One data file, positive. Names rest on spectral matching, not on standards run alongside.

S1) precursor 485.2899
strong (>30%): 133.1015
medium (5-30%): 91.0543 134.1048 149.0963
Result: [M+H]+ of C29H40O6; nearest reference CCCc1ccc(C2OC(C(O)CO)C3OC(c4ccc(CCC)cc4)OC(CCC)C3O2)cc1, or a close isomer. Class: Benzenoids > Benzene and substituted derivatives. RT 6.4 min.
Annotated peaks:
- m/z 91.0543 C7H7+
- m/z 133.1015 C10H13+
- m/z 149.0963 C10H13O+

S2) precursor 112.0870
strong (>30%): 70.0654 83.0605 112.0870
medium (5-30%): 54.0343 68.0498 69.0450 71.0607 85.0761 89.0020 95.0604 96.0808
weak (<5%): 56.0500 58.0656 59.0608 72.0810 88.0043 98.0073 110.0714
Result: Composition C5H10N3+; not identified further. Estimated probability 1.00. RT 7.2 min.
Annotated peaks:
- m/z 54.0343 C3H4N+ (C2H6N2 lost)
- m/z 56.0500 C3H6N+ (C2H4N2 lost)
- m/z 58.0656 C3H8N+ (C2H2N2 lost)
- m/z 59.0608 C2H7N2+ (C3H3N lost)
- m/z 68.0498 C4H6N+ (CH4N2 lost)
- m/z 69.0450 C3H5N2+ (C2H5N lost)
- m/z 70.0654 C4H8N+ (CH2N2 lost)
- m/z 71.0607 C3H7N2+ (C2H3N lost)
- m/z 72.0810 C4H10N+ (CN2 lost)
- m/z 83.0605 C4H7N2+ (CH3N lost)
- m/z 85.0761 C4H9N2+ (HCN lost)
- m/z 95.0604 C5H7N2+ (NH3 lost)
- m/z 112.0870 precursor

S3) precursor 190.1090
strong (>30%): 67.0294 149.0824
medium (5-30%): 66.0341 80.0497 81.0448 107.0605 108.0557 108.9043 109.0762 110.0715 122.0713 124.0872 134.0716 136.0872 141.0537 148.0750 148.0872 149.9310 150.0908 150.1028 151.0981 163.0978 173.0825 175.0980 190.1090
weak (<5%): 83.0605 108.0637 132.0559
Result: Composition C9H12N5+; not identified further. Estimated probability 0.99. RT 7.4 min.
Annotated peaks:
- m/z 66.0341 C4H4N+
- m/z 67.0294 C3H3N2+
- m/z 80.0497 C5H6N+
- m/z 81.0448 C4H5N2+
- m/z 83.0605 C4H7N2+
- m/z 107.0605 C6H7N2+ (C3H5N3 lost)
- m/z 108.0557 C5H6N3+ (C4H6N2 lost)
- m/z 109.0762 C6H9N2+ (C3H3N3 lost)
- m/z 110.0715 C5H8N3+ (C4H4N2 lost)
- m/z 122.0713 C6H8N3+ (C3H4N2 lost)
- m/z 124.0872 C6H10N3+ (C3H2N2 lost)
- m/z 132.0559 C7H6N3+ (C2H6N2 lost)
- m/z 134.0716 C7H8N3+ (C2H4N2 lost)
- m/z 136.0872 C7H10N3+ (C2H2N2 lost)
- m/z 148.0872 C8H10N3+ (CH2N2 lost)
- m/z 149.0824 C7H9N4+ (C2H3N lost)
- m/z 150.1028 C8H12N3+ (CN2 lost)
- m/z 151.0981 C7H11N4+ (C2HN lost)
- m/z 163.0978 C8H11N4+ (HCN lost)
- m/z 173.0825 C9H9N4+ (NH3 lost)
- m/z 190.1090 precursor

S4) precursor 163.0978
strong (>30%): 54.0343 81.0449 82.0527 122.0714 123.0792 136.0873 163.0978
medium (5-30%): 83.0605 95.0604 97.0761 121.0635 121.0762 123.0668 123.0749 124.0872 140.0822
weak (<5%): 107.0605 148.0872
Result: Composition C8H11N4+; not identified further. Estimated probability 1.00. RT 7.3 min.
Annotated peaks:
- m/z 54.0343 C3H4N+
- m/z 81.0449 C4H5N2+ (C4H6N2 lost)
- m/z 83.0605 C4H7N2+ (C4H4N2 lost)
- m/z 95.0604 C5H7N2+ (C3H4N2 lost)
- m/z 97.0761 C5H9N2+ (C3H2N2 lost)
- m/z 107.0605 C6H7N2+ (C2H4N2 lost)
- m/z 121.0762 C7H9N2+ (CH2N2 lost)
- m/z 122.0714 C6H8N3+ (C2H3N lost)
- m/z 123.0668 C5H7N4+ (C3H4 lost)
- m/z 123.0792 C6H9N3+•
- m/z 124.0872 C6H10N3+ (C2HN lost)
- m/z 136.0873 C7H10N3+ (HCN lost)
- m/z 163.0978 precursor

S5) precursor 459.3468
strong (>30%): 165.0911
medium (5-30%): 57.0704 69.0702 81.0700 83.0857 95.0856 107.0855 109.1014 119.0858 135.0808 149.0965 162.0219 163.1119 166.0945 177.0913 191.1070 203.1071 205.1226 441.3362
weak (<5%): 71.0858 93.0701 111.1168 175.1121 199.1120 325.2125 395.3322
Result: Composition C29H47O4+; not identified further. Class: Prenol lipids. Estimated probability 1.00. RT 6.7 min.
Annotated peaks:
- m/z 57.0704 C4H9+
- m/z 69.0702 C5H9+
- m/z 71.0858 C5H11+
- m/z 81.0700 C6H9+
- m/z 83.0857 C6H11+
- m/z 93.0701 C7H9+
- m/z 95.0856 C7H11+
- m/z 107.0855 C8H11+
- m/z 109.1014 C8H13+
- m/z 111.1168 C8H15+
- m/z 119.0858 C9H11+
- m/z 135.0808 C9H11O+
- m/z 149.0965 C10H13O+
- m/z 163.1119 C11H15O+
- m/z 165.0911 C10H13O2+
- m/z 175.1121 C12H15O+
- m/z 177.0913 C11H13O2+
- m/z 191.1070 C12H15O2+
- m/z 199.1120 C14H15O+
- m/z 203.1071 C13H15O2+
- m/z 205.1226 C13H17O2+
- m/z 395.3322 C28H43O+ (CH2O2 + H2O lost)
- m/z 441.3362 C29H45O3+ (H2O lost)

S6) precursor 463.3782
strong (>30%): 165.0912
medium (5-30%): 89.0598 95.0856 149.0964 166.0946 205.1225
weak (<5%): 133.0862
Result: Composition C29H51O4+; not identified further. Class: Prenol lipids. Estimated probability 0.95. RT 6.3 min.
Annotated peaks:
- m/z 95.0856 C7H11+
- m/z 149.0964 C10H13O+
- m/z 165.0912 C10H13O2+
- m/z 205.1225 C13H17O2+

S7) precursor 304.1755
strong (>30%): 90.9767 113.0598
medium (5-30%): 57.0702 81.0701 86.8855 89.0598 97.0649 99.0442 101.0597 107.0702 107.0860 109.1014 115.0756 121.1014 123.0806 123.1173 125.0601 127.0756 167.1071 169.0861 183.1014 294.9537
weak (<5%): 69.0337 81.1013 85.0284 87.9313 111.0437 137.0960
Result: Likely formula C14H22O6 ([M+NH4]+, ion C14H26NO6+). Estimated probability 0.91. RT 6.7 min.
Structure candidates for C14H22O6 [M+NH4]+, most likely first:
- C=C(C)C(=O)OCCOCCOCCOC(=O)C(=C)C 0.44
- not listed 0.56
Annotated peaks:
- m/z 57.0702 C4H9+
- m/z 69.0337 C4H5O+
- m/z 81.0701 C6H9+
- m/z 85.0284 C4H5O2+
- m/z 89.0598 C4H9O2+
- m/z 97.0649 C6H9O+
- m/z 99.0442 C5H7O2+
- m/z 101.0597 C5H9O2+
- m/z 107.0702 C4H11O3+
- m/z 107.0860 C8H11+
- m/z 109.1014 C8H13+
- m/z 111.0437 C6H7O2+
- m/z 113.0598 C6H9O2+
- m/z 115.0756 C6H11O2+
- m/z 121.1014 C9H13+
- m/z 123.0806 C8H11O+
- m/z 123.1173 C9H15+
- m/z 125.0601 C7H9O2+
- m/z 127.0756 C7H11O2+
- m/z 137.0960 C9H13O+
- m/z 167.1071 C10H15O2+
- m/z 169.0861 C9H13O3+
- m/z 183.1014 C10H15O3+

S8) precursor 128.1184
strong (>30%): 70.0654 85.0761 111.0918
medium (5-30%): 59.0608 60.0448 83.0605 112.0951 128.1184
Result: Composition C6H14N3+; not identified further. Estimated probability 1.00. RT 7.3 min.
Structure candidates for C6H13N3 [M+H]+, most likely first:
- 2-(2-methyl-4,5-dihydroimidazol-1-yl)ethanamine, CC1=NCCN1CCN 0.10
- not listed 0.90
Annotated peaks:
- m/z 59.0608 C2H7N2+ (C4H7N lost)
- m/z 70.0654 C4H8N+ (C2H6N2 lost)
- m/z 83.0605 C4H7N2+ (C2H7N lost)
- m/z 85.0761 C4H9N2+ (C2H5N lost)
- m/z 111.0918 C6H11N2+ (NH3 lost)
- m/z 128.1184 precursor

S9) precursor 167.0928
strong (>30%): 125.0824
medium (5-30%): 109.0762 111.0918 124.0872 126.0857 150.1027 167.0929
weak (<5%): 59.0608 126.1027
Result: Likely formula C7H10N4O ([M+H]+, ion C7H11N4O+). Class: Organonitrogen compounds. Estimated probability 0.94. RT 7.4 min.
Structure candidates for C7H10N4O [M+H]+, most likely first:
- CC(=O)Nc1nc(C)nc(C)n1 (in silico) 0.06
- CC(=O)Nc1nnc(C)c(C)n1 (in silico) 0.05
- N-[6-(methylamino)pyrimidin-4-yl]acetamide, CNc1cc(NC(C)=O)ncn1 0.04
- not listed 0.85
Annotated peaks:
- m/z 59.0608 C2H7N2+
- m/z 109.0762 C6H9N2+ (CH2N2O lost)
- m/z 111.0918 C6H11N2+ (CN2O lost)
- m/z 124.0872 C6H10N3+ (HNCO lost)
- m/z 125.0824 C5H9N4+ (C2H2O lost)
- m/z 167.0929 precursor

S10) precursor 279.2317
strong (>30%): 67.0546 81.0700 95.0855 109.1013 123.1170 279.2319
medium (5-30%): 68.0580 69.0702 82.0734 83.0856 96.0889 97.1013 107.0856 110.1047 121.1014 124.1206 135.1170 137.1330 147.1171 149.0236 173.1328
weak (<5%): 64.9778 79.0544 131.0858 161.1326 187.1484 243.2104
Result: Composition C18H31O2+; not identified further. Class: Fatty Acyls. May be an in-source fragment. Estimated probability 1.00. RT 6.3 min.
Annotated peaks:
- m/z 67.0546 C5H7+
- m/z 69.0702 C5H9+
- m/z 79.0544 C6H7+
- m/z 81.0700 C6H9+
- m/z 83.0856 C6H11+
- m/z 95.0855 C7H11+
- m/z 97.1013 C7H13+
- m/z 107.0856 C8H11+
- m/z 109.1013 C8H13+
- m/z 121.1014 C9H13+
- m/z 123.1170 C9H15+
- m/z 131.0858 C10H11+
- m/z 135.1170 C10H15+
- m/z 137.1330 C10H17+
- m/z 147.1171 C11H15+
- m/z 161.1326 C12H17+
- m/z 243.2104 C18H27+ (2 H2O lost)
- m/z 279.2319 precursor

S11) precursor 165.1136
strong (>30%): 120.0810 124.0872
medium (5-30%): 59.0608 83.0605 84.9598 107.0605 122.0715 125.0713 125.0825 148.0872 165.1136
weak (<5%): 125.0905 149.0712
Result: Composition C8H13N4+; not identified further. Estimated probability 1.00. RT 6.7 min.
Annotated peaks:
- m/z 59.0608 C2H7N2+
- m/z 83.0605 C4H7N2+ (C4H6N2 lost)
- m/z 107.0605 C6H7N2+ (C2H6N2 lost)
- m/z 122.0715 C6H8N3+ (C2H5N lost)
- m/z 124.0872 C6H10N3+ (C2H3N lost)
- m/z 125.0825 C5H9N4+ (C3H4 lost)
- m/z 148.0872 C8H10N3+ (NH3 lost)
- m/z 165.1136 precursor

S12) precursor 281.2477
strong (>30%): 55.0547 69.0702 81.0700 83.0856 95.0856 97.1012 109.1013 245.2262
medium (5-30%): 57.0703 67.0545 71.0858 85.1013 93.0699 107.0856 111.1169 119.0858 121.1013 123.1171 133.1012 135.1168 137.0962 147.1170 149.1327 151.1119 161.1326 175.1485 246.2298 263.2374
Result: Composition C18H33O2+; not identified further. Class: Fatty Acyls. Estimated probability 1.00. RT 6.7 min.
Annotated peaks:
- m/z 55.0547 C4H7+
- m/z 57.0703 C4H9+
- m/z 67.0545 C5H7+
- m/z 69.0702 C5H9+
- m/z 71.0858 C5H11+
- m/z 81.0700 C6H9+
- m/z 83.0856 C6H11+
- m/z 85.1013 C6H13+
- m/z 93.0699 C7H9+
- m/z 95.0856 C7H11+
- m/z 97.1012 C7H13+
- m/z 107.0856 C8H11+
- m/z 109.1013 C8H13+
- m/z 111.1169 C8H15+
- m/z 119.0858 C9H11+
- m/z 121.1013 C9H13+
- m/z 123.1171 C9H15+
- m/z 133.1012 C10H13+
- m/z 135.1168 C10H15+
- m/z 137.0962 C9H13O+
- m/z 147.1170 C11H15+
- m/z 149.1327 C11H17+
- m/z 151.1119 C10H15O+
- m/z 245.2262 C18H29+ (2 H2O lost)
- m/z 263.2374 C18H31O+ (H2O lost)

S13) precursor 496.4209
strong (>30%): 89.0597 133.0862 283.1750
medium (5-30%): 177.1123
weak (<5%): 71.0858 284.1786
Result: Likely formula C26H54O7 ([M+NH4]+, ion C26H58NO7+). Class: Organooxygen compounds. Estimated probability 0.91. RT 6.6 min.
Structure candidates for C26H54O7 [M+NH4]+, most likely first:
- 3,6,9,12,15,18-Hexaoxadotriacontan-1-ol, CCCCCCCCCCCCCCOCCOCCOCCOCCOCCOCCO 0.30
- CCCCCCCCCCCCC(C)OCCOCCOCCOCCOCCOCCO (in silico) 0.07
- not listed 0.63
Annotated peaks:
- m/z 71.0858 C5H11+
- m/z 283.1750 C12H27O7+

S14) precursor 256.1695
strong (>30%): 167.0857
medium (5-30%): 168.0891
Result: Composition C17H22NO+; not identified further. Class: Benzene and substituted derivatives. Estimated probability 0.99. RT 6.5 min.
Annotated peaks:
- m/z 167.0857 C13H11+ (C4H11NO lost)

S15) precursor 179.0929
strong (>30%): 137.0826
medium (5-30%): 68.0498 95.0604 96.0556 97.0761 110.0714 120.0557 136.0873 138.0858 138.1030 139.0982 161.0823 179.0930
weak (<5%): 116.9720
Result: Composition C8H11N4O+; not identified further. Estimated probability 0.96. RT 7.3 min.
Annotated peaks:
- m/z 68.0498 C4H6N+
- m/z 95.0604 C5H7N2+ (C3H4N2O lost)
- m/z 96.0556 C4H6N3+ (C4H5NO lost)
- m/z 97.0761 C5H9N2+ (C3H2N2O lost)
- m/z 110.0714 C5H8N3+ (C3H3NO lost)
- m/z 120.0557 C6H6N3+ (C2H5NO lost)
- m/z 136.0873 C7H10N3+ (HNCO lost)
- m/z 137.0826 C6H9N4+ (C2H2O lost)
- m/z 161.0823 C8H9N4+ (H2O lost)
- m/z 179.0930 precursor

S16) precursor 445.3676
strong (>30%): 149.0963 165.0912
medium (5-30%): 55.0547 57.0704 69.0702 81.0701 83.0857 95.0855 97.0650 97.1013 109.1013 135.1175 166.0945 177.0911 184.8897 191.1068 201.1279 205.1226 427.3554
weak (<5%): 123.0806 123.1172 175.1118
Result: Composition C29H49O3+; not identified further. Class: Prenol lipids. Estimated probability 1.00. RT 7.0 min.
Annotated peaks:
- m/z 55.0547 C4H7+
- m/z 57.0704 C4H9+
- m/z 69.0702 C5H9+
- m/z 81.0701 C6H9+
- m/z 83.0857 C6H11+
- m/z 95.0855 C7H11+
- m/z 97.0650 C6H9O+
- m/z 97.1013 C7H13+
- m/z 109.1013 C8H13+
- m/z 123.0806 C8H11O+
- m/z 123.1172 C9H15+
- m/z 135.1175 C10H15+
- m/z 149.0963 C10H13O+
- m/z 165.0912 C10H13O2+
- m/z 175.1118 C12H15O+
- m/z 177.0911 C11H13O2+
- m/z 191.1068 C12H15O2+
- m/z 201.1279 C14H17O+
- m/z 205.1226 C13H17O2+

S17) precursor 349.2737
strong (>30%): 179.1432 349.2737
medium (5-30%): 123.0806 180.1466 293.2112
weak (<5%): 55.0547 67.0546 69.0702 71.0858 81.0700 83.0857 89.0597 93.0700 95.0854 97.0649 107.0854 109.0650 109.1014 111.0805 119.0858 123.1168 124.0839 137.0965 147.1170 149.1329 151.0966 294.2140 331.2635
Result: Composition C22H37O3+; not identified further. Estimated probability 1.00. RT 6.7 min.
Annotated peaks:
- m/z 55.0547 C4H7+
- m/z 67.0546 C5H7+
- m/z 69.0702 C5H9+
- m/z 71.0858 C5H11+
- m/z 81.0700 C6H9+
- m/z 83.0857 C6H11+
- m/z 93.0700 C7H9+
- m/z 95.0854 C7H11+
- m/z 97.0649 C6H9O+
- m/z 107.0854 C8H11+
- m/z 109.0650 C7H9O+
- m/z 109.1014 C8H13+
- m/z 111.0805 C7H11O+
- m/z 119.0858 C9H11+
- m/z 123.0806 C8H11O+
- m/z 123.1168 C9H15+
- m/z 137.0965 C9H13O+
- m/z 147.1170 C11H15+
- m/z 149.1329 C11H17+
- m/z 179.1432 C12H19O+
- m/z 293.2112 C18H29O3+ (C4H8 lost)
- m/z 331.2635 C22H35O2+ (H2O lost)
- m/z 349.2737 precursor

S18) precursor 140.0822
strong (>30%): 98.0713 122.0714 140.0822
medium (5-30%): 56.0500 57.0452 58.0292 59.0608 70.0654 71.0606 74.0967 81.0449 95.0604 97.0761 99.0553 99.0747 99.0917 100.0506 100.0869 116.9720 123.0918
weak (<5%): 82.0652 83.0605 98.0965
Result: Likely formula C6H9N3O ([M+H]+, ion C6H10N3O+). Estimated probability 0.91. RT 7.1 min.
Annotated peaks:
- m/z 56.0500 C3H6N+ (C3H4N2O lost)
- m/z 57.0452 C2H5N2+ (C4H5NO lost)
- m/z 58.0292 C2H4NO+ (C4H6N2 lost)
- m/z 59.0608 C2H7N2+ (C4H3NO lost)
- m/z 70.0654 C4H8N+ (C2H2N2O lost)
- m/z 71.0606 C3H7N2+ (C3H3NO lost)
- m/z 81.0449 C4H5N2+ (C2H5NO lost)
- m/z 82.0652 C5H8N+ (CH2N2O lost)
- m/z 83.0605 C4H7N2+ (C2H3NO lost)
- m/z 95.0604 C5H7N2+ (CH3NO lost)
- m/z 97.0761 C5H9N2+ (HNCO lost)
- m/z 98.0713 C4H8N3+ (C2H2O lost)
- m/z 99.0553 C4H7N2O+ (C2H3N lost)
- m/z 100.0506 C3H6N3O+ (C3H4 lost)
- m/z 122.0714 C6H8N3+ (H2O lost)
- m/z 140.0822 precursor

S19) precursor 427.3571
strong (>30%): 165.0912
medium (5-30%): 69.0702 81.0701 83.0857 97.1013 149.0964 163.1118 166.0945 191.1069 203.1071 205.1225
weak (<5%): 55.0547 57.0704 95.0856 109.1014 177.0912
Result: Composition C29H47O2+; not identified further. Class: Prenol lipids. Estimated probability 0.99. RT 6.8 min.
Annotated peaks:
- m/z 55.0547 C4H7+
- m/z 57.0704 C4H9+
- m/z 69.0702 C5H9+
- m/z 81.0701 C6H9+
- m/z 83.0857 C6H11+
- m/z 95.0856 C7H11+
- m/z 97.1013 C7H13+
- m/z 109.1014 C8H13+
- m/z 149.0964 C10H13O+
- m/z 163.1118 C11H15O+
- m/z 165.0912 C10H13O2+
- m/z 177.0912 C11H13O2+
- m/z 191.1069 C12H15O2+
- m/z 203.1071 C13H15O2+
- m/z 205.1225 C13H17O2+

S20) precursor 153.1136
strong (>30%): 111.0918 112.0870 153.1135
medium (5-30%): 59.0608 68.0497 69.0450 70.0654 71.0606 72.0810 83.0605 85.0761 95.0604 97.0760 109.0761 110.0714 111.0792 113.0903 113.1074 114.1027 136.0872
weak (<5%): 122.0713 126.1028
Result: Composition C7H13N4+; not identified further. Estimated probability 1.00. RT 7.2 min.
Annotated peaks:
- m/z 59.0608 C2H7N2+ (C5H6N2 lost)
- m/z 68.0497 C4H6N+ (C3H7N3 lost)
- m/z 69.0450 C3H5N2+ (C4H8N2 lost)
- m/z 70.0654 C4H8N+ (C3H5N3 lost)
- m/z 71.0606 C3H7N2+ (C4H6N2 lost)
- m/z 72.0810 C4H10N+ (C3H3N3 lost)
- m/z 83.0605 C4H7N2+ (C3H6N2 lost)
- m/z 85.0761 C4H9N2+ (C3H4N2 lost)
- m/z 95.0604 C5H7N2+ (C2H6N2 lost)
- m/z 97.0760 C5H9N2+ (C2H4N2 lost)
- m/z 109.0761 C6H9N2+ (CH4N2 lost)
- m/z 110.0714 C5H8N3+ (C2H5N lost)
- m/z 111.0918 C6H11N2+ (CH2N2 lost)
- m/z 112.0870 C5H10N3+ (C2H3N lost)
- m/z 113.1074 C6H13N2+ (CN2 lost)
- m/z 114.1027 C5H12N3+ (C2HN lost)
- m/z 122.0713 C6H8N3+ (CH5N lost)
- m/z 126.1028 C6H12N3+ (HCN lost)
- m/z 136.0872 C7H10N3+ (NH3 lost)
- m/z 153.1135 precursor

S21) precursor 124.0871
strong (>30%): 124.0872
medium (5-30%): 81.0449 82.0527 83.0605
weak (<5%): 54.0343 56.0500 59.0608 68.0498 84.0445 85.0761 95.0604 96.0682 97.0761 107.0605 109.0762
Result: Composition C6H10N3+; not identified further. Estimated probability 1.00. RT 7.3 min.
Annotated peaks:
- m/z 54.0343 C3H4N+ (C3H6N2 lost)
- m/z 56.0500 C3H6N+ (C3H4N2 lost)
- m/z 59.0608 C2H7N2+ (C4H3N lost)
- m/z 68.0498 C4H6N+ (C2H4N2 lost)
- m/z 81.0449 C4H5N2+ (C2H5N lost)
- m/z 83.0605 C4H7N2+ (C2H3N lost)
- m/z 85.0761 C4H9N2+ (C2HN lost)
- m/z 95.0604 C5H7N2+ (CH3N lost)
- m/z 97.0761 C5H9N2+ (HCN lost)
- m/z 107.0605 C6H7N2+ (NH3 lost)
- m/z 124.0872 precursor

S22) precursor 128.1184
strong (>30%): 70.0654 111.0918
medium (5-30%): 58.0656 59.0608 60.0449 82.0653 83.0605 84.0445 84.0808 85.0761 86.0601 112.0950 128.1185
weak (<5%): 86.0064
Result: Composition C6H14N3+; not identified further. Estimated probability 1.00. RT 6.8 min.
Structure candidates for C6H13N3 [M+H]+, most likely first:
- 2-(2-methyl-4,5-dihydroimidazol-1-yl)ethanamine, CC1=NCCN1CCN 0.10
- not listed 0.90
Annotated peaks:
- m/z 58.0656 C3H8N+ (C3H6N2 lost)
- m/z 59.0608 C2H7N2+ (C4H7N lost)
- m/z 70.0654 C4H8N+ (C2H6N2 lost)
- m/z 82.0653 C5H8N+ (CH6N2 lost)
- m/z 83.0605 C4H7N2+ (C2H7N lost)
- m/z 84.0808 C5H10N+ (CH4N2 lost)
- m/z 85.0761 C4H9N2+ (C2H5N lost)
- m/z 111.0918 C6H11N2+ (NH3 lost)
- m/z 128.1185 precursor

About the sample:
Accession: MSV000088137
